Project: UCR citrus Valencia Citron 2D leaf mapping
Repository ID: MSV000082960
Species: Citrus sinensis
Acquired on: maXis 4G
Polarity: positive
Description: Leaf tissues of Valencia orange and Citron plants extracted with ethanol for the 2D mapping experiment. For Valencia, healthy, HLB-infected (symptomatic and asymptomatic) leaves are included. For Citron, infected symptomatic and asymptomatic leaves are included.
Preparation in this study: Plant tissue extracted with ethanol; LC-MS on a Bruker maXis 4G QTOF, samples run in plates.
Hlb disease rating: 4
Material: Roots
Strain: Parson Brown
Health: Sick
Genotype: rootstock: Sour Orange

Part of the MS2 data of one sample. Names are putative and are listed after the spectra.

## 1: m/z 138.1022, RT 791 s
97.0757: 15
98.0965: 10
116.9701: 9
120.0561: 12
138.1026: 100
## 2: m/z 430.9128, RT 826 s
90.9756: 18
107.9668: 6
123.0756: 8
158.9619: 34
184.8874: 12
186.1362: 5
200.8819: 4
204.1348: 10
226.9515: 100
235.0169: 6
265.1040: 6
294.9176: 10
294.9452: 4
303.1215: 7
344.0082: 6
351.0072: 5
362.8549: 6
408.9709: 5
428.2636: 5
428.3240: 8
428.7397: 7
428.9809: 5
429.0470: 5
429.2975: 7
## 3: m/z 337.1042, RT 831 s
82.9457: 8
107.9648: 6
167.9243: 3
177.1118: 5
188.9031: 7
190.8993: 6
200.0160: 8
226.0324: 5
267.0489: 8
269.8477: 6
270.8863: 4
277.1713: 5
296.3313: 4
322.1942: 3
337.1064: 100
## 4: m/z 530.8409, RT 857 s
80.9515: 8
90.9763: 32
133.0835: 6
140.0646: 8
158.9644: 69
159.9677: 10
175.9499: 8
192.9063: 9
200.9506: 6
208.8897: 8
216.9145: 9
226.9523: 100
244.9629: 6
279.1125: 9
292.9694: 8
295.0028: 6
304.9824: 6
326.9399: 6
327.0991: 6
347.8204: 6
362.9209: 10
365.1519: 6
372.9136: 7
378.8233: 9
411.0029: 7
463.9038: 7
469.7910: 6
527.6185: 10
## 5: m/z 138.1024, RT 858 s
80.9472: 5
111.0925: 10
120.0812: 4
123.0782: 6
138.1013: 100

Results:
1 (138.1022): Composition C7H12N3+; not identified further. (p = 0.99).
Peaks:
138.1026: C7H12N3+ (precursor)
98.0965: C6H12N+
97.0757: C5H9N2+
2 (430.9128): Unknown.
3 (337.1042): Unknown.
4 (530.8409): Unknown.
5 (138.1024): Likely formula C7H11N3 ([M+H]+, ion C7H12N3+).
Chance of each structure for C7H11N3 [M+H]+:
5-N,5-N-dimethylpyridine-2,5-diamine, CN(C)c1ccc(N)nc1: 10%
6-propan-2-ylpyrimidin-4-amine, CC(C)c1cc(N)ncn1: 3%
not listed: 87%
Peaks:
138.1013: C7H12N3+ (precursor)
111.0925: C6H11N2+
